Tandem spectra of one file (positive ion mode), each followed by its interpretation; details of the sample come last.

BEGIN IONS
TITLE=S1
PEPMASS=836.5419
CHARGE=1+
651.5347 100
398.2688 5
385.2744 6 C25H37O3+
354.3015 5 C21H40NO3+
341.3053 16 C21H41O3+
267.2681 6 C18H35O+
207.9982 21
159.1170 4 C12H15+
155.0102 5 C3H8O5P+
145.1012 6 C11H13+
133.1012 5 C10H13+
131.0857 11 C10H11+
121.1014 6 C9H13+
120.9662 4
119.0856 8 C9H11+
117.0700 7 C9H9+
109.1015 11 C8H13+
105.0700 8 C8H9+
97.1015 5 C7H13+
95.0858 14 C7H11+
93.0701 10 C7H9+
91.0545 10 C7H7+
END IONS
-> Level 3: PS 40:6 | C46H78NO10P | [M+H]+. Only the total of carbons and double bonds is known. Retention 10.7 min.

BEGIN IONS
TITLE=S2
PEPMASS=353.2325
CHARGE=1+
317.2108 19 C20H29O3+ (2 H2O lost)
299.2011 14 C20H27O2+ (3 H2O lost)
233.1539 14 C15H21O2+ (C5H12O3 lost)
227.0678 9
207.1740 26 C14H23O+ (C6H10O4 lost)
201.1281 7
191.1427 18 C13H19O+ (C7H14O4 lost)
189.1639 53 C14H21+ (C6H12O5 lost)
185.0960 10 C13H13O+ (C7H20O4 lost)
181.0857 11 C10H13O3+ (C10H20O2 lost)
173.1324 14 C13H17+ (C7H16O5 lost)
157.1012 20 C12H13+ (C8H20O5 lost)
133.1010 10 C10H13+
129.0549 37 C6H9O3+
127.0156 13
119.0855 13 C9H11+
111.0442 100 C6H7O2+
109.1011 11 C8H13+
105.0703 10 C8H9+
101.0598 56 C5H9O2+
99.0806 9 C6H11O+
93.0701 31 C7H9+
END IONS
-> Tentative composition C20H33O5+. Estimated probability 0.69. Retention 3.9 min.

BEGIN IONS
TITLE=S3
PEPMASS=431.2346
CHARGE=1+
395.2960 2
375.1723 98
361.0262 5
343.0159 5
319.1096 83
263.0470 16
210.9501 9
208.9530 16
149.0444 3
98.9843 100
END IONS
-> Unassigned. Retention 10.5 min.

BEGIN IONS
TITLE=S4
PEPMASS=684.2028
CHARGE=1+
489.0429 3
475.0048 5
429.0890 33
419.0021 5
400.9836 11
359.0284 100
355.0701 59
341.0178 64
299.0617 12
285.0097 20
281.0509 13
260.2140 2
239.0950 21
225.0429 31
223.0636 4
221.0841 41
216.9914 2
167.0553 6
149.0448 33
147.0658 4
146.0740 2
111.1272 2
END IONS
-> No confident match or formula. Retention 3.9 min.

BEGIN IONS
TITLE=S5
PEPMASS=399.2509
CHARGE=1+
399.2452 3
299.1624 21 C12H28O6P+ (C6H12O lost)
243.0985 3 C8H20O6P+ (C10H20O lost)
213.0545 8
199.0731 100 C6H16O5P+
143.0106 23 C2H8O5P+
129.0549 8
125.0001 7 C2H6O4P+
111.0441 10
101.0963 17 C6H13O+
101.0601 5
98.9844 12 H4O4P+
END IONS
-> Level 3: C18H39O7P | [M+H]+ | Tri(butoxyethyl)phosphate or isomer | CCCCOCCOP(=O)(OCCOCCCC)OCCOCCCC. Retention 7.9 min.

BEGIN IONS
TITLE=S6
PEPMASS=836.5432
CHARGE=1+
651.5347 100
385.2732 5
354.3018 5 C21H40NO3+
341.3051 19 C21H41O3+
267.2678 4 C18H35O+
207.9981 18
173.1319 4 C13H17+
159.1170 6 C12H15+
145.1014 7 C11H13+
133.1015 6 C10H13+
131.0855 10 C10H11+
123.1171 5 C9H15+
121.1012 5 C9H13+
119.0858 9 C9H11+
117.0700 6 C9H9+
109.1013 8 C8H13+
107.0856 4
105.0700 7 C8H9+
97.1014 4 C7H13+
95.0858 12 C7H11+
93.0701 8 C7H9+
91.0544 9 C7H7+
END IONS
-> Lipid: PS 40:6 (C46H78NO10P, [M+H]+). Only the total of carbons and double bonds is known. Retention 8.6 min.

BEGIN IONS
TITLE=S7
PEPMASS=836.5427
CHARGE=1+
651.5349 100
385.2739 6 C25H37O3+
354.3004 4 C21H40NO3+
341.3051 23 C21H41O3+
267.2688 5 C18H35O+
207.9981 25
159.1171 5 C12H15+
145.1013 8 C11H13+
133.1014 6 C10H13+
131.0856 11 C10H11+
129.0702 4 C10H9+
123.1168 5 C9H15+
121.1013 6 C9H13+
119.0856 10 C9H11+
117.0701 8 C9H9+
109.1014 10 C8H13+
107.0858 6 C8H11+
105.0701 8 C8H9+
97.1013 6 C7H13+
95.0858 15 C7H11+
93.0701 8 C7H9+
91.0545 12 C7H7+
END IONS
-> Fragments are those of a phosphatidylserine. Mass fits PS 40:6, C46H78NO10P, as [M+H]+. Retention 11.7 min.

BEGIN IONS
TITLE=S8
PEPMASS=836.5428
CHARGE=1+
651.5342 100
398.2688 5
385.2740 5 C25H37O3+
341.3051 18 C21H41O3+
267.2679 6 C18H35O+
207.9977 13
201.1631 5 C15H21+
171.1170 4
159.1167 4 C12H15+
145.1014 6 C11H13+
133.1014 5 C10H13+
131.0855 8 C10H11+
123.1171 5 C9H15+
119.0855 11 C9H11+
117.0699 5 C9H9+
109.1013 11 C8H13+
107.0856 5 C8H11+
105.0699 7 C8H9+
97.1014 4
95.0857 13 C7H11+
93.0700 9 C7H9+
91.0543 12 C7H7+
END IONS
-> [M+H]+ of PS 40:6, C46H78NO10P (rule-based lipid annotation). Retention 6.5 min.

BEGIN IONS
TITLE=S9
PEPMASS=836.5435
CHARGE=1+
651.5344 100
385.2734 7
354.2996 4 C21H40NO3+
341.3050 21 C21H41O3+
267.2680 7 C18H35O+
207.9980 22
159.1167 6 C12H15+
157.1012 4 C12H13+
145.1011 8 C11H13+
133.1013 6 C10H13+
131.0855 9 C10H11+
129.0702 4 C10H9+
121.1014 5 C9H13+
119.0855 9 C9H11+
117.0699 6 C9H9+
109.1013 11 C8H13+
107.0859 7 C8H11+
105.0702 7 C8H9+
97.1014 5 C7H13+
95.0857 14 C7H11+
93.0699 8 C7H9+
91.0544 13 C7H7+
END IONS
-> [M+H]+ of PS 40:6, C46H78NO10P (rule-based lipid annotation). Retention 7.5 min.

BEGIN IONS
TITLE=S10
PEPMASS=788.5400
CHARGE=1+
771.7968 2
748.4302 2
681.8743 2
635.5696 2
603.5335 100 C39H71O4+ (C3H8NO6P lost)
544.2323 2
396.7729 3
350.2696 3
341.3053 4
304.0827 2
265.2496 3
184.0730 16
128.8478 2
111.1170 2
95.0850 3
END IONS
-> Level 3: PS 36:2 | C42H78NO10P | [M+H]+. Retention 10.1 min.

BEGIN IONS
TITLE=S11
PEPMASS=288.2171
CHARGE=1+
288.2170 100 precursor
270.2432 1
229.1436 32 C12H21O4+ (C3H9N lost)
227.2005 9 C14H27O2+ (CH3NO2 lost)
178.0710 5
177.0681 1
144.1020 2 C7H14NO2+ (C8H16O2 lost)
127.1120 5 C8H15O+ (C7H15NO3 lost)
112.0758 3 C6H10NO+ (C9H20O3 lost)
109.1013 1
106.0864 24 C4H12NO2+ (C11H18O2 lost)
END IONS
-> Composition C15H30NO4+; not identified further. Estimated probability 1.00. Retention 4.4 min.

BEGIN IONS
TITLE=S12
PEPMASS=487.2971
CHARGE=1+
431.2349 11 C25H36O4P+ (C4H8 lost)
375.1723 100 C21H28O4P+ (C8H16 lost)
319.1095 21 C17H20O4P+ (C12H24 lost)
END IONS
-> Likely formula C29H43O4P ([M+H]+, ion C29H44O4P+). Likely class: Organic phosphoric acids and derivatives. Estimated probability 0.94. Retention 11.5 min.
Ranked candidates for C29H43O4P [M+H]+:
45% CC(C)(C)c1cc2c(c(C(C)(C)C)c1)OP(=O)(O)Oc1c(cc(C(C)(C)C)cc1C(C)(C)C)C2
4% CC(C)(C)c1ccc2c(C(C)(C)C)c1Cc1c(C(C)(C)C)ccc(c1C(C)(C)C)OP(=O)(O)O2
4% COP1(=O)Oc2c(cc(C(C)(C)C)cc2C(C)(C)C)-c2cc(C(C)(C)C)cc(C(C)(C)C)c2O1
4% CC(C)(C)c1cc2c(c(C(C)(C)C)c1)Cc1c(cc(C(C)(C)C)cc1C(C)(C)C)OP(=O)(O)O2
43% not listed

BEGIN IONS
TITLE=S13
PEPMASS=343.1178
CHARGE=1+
343.1180 100 precursor
328.0943 10 C18H16O6+•
314.0730 1
313.0710 16 C17H13O6+ (C2H6 lost)
END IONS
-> Composition C19H19O6+; not identified further. Estimated probability 0.99. Retention 5.9 min.
Ranked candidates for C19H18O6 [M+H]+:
12% 6-Demethoxytangeretin, COc1ccc(-c2cc(=O)c3c(OC)cc(OC)c(OC)c3o2)cc1
7% Scutellarein tetramethyl ether, COc1ccc(-c2cc(=O)c3c(OC)c(OC)c(OC)cc3o2)cc1
81% not listed

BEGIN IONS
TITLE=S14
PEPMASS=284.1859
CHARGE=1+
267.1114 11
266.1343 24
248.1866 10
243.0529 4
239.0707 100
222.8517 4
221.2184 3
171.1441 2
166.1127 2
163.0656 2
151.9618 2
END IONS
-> Unknown. Retention 5.7 min.

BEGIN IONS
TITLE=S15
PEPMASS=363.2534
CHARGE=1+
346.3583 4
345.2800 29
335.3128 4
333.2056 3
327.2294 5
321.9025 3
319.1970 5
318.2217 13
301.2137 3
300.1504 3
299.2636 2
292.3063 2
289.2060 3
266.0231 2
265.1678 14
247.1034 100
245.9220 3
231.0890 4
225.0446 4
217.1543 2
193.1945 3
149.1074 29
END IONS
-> Unassigned. Retention 4.5 min.

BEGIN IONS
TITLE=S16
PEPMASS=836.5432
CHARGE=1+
651.5342 100
385.2739 6 C25H37O3+
354.3011 5 C21H40NO3+
341.3052 23 C21H41O3+
267.2681 5 C18H35O+
207.9980 20
159.1166 6 C12H15+
155.0104 4 C3H8O5P+
145.1012 7 C11H13+
133.1012 6 C10H13+
131.0855 11 C10H11+
123.1168 6 C9H15+
121.1011 5 C9H13+
119.0854 8 C9H11+
117.0700 8 C9H9+
109.1013 10 C8H13+
107.0856 5 C8H11+
105.0699 8 C8H9+
97.1014 5 C7H13+
95.0857 12 C7H11+
93.0701 9 C7H9+
91.0543 10 C7H7+
END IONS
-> Level 3: PS 40:6 | C46H78NO10P | [M+H]+. Retention 9.6 min.

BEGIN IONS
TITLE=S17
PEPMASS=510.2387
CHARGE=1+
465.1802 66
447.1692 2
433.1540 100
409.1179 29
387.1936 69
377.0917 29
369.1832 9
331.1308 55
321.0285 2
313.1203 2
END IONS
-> Unknown. Retention 8.0 min.

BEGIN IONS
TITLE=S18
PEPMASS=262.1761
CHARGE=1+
262.1772 100 precursor
245.1496 6 C11H21N2O4+ (NH3 lost)
230.1499 33 C10H20N3O3+ (CH4O lost)
222.9514 1
218.0938 8
214.0476 1
213.1223 1
198.1234 17 C9H16N3O2+ (C2H8O2 lost)
188.1471 1
187.1442 2 C9H19N2O2+ (C2H5NO2 lost)
180.8944 4
155.1188 1
145.0494 2 C6H9O4+ (C5H15N3 lost)
133.0969 2 C5H13N2O2+ (C6H11NO2 lost)
130.0862 8 C6H12NO2+ (C5H12N2O2 lost)
116.0706 39 C5H10NO2+ (C6H14N2O2 lost)
104.9924 14
104.1071 2 C5H14NO+ (C6H10N2O3 lost)
END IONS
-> Likely formula C11H23N3O4 ([M+H]+, ion C11H24N3O4+). Likely class: Carboxylic acids and derivatives. Estimated probability 0.86. Retention 3.4 min.
Ranked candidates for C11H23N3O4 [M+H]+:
22% COC(=O)NCCCCNCCCNC(=O)OC (in silico)
78% not listed

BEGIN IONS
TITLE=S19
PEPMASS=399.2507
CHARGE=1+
299.1619 20 C12H28O6P+ (C6H12O lost)
243.0988 4 C8H20O6P+ (C10H20O lost)
199.0729 100 C6H16O5P+
143.0104 22 C2H8O5P+
129.0548 4
124.9998 7 C2H6O4P+
111.0442 6
101.0962 16
101.0597 3
98.9842 10
END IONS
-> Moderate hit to Tri(butoxyethyl)phosphate, O(CCOCCCC)P(=O)(OCCOCCCC)OCCOCCCC; C18H39O7P as [M+H]+. The formula is firmer than the structure. Retention 10.9 min.

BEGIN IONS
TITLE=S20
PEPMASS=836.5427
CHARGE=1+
651.5350 100
385.2757 4 C25H37O3+
354.3043 4
341.3050 17 C21H41O3+
267.2666 5
207.9981 10
159.1171 6 C12H15+
155.0103 3
145.1010 7 C11H13+
133.1017 5 C10H13+
131.0855 11 C10H11+
129.0703 4
121.1015 5 C9H13+
119.0857 10 C9H11+
117.0701 8 C9H9+
109.1013 11 C8H13+
107.0857 6 C8H11+
105.0702 7 C8H9+
97.1012 6 C7H13+
95.0857 14 C7H11+
93.0701 9 C7H9+
91.0544 7 C7H7+
END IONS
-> Fragments are those of a phosphatidylserine. Mass fits PS 40:6, C46H78NO10P, as [M+H]+. Retention 5.4 min.

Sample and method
Source: Mus musculus
Instrument: LTQ Orbitrap Velos
Preparation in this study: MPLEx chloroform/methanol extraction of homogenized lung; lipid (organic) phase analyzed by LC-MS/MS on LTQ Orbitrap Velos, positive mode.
This injection: material: lung; method: lipidomics LC-MS/MS positive mode, LTQ Orbitrap Velos; treatment: mock infection (PBS); time: 4 days
Project: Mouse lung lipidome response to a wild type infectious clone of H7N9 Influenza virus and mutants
